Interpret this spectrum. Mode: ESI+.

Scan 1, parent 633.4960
180.1758|1.00 [C12H22N+],474.4675|0.83 [C32H60NO+ loss of C2H10NO5P],492.4783|0.65 [C32H62NO2+ loss of C2H8NO4P],
208.2061|0.39 [C14H26N+],336.3227|0.33,475.4684|0.21,
181.1778|0.20,493.4797|0.17,163.1515|0.11,
107.0883|0.09,337.3336|0.08,572.4413|0.08,
138.0630|0.07,121.1050|0.07,184.0734|0.06 [C5H15NO4P+],
144.0691|0.06,308.2970|0.06 [C20H38NO+],204.0850|0.06,
309.3012|0.06,312.3322|0.06,185.1197|0.05,
126.0621|0.05,233.1127|0.05,226.0600|0.04,
209.2201|0.04,135.1186|0.04 [C10H15+],198.1844|0.04,
199.1916|0.04
ID: Composition C34H70N2O6P+; not identified further. Class: Organic phosphoric acids and derivatives. Estimated probability 1.00. Eluted at 500 s.

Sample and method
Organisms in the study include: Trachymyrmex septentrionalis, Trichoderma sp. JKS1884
Acquired on: maXis
Time: day 4
Material: ants
Treatment: Trichoderma sp. JKS1884
Extract: dichloromethane:methanol 2:1
Title: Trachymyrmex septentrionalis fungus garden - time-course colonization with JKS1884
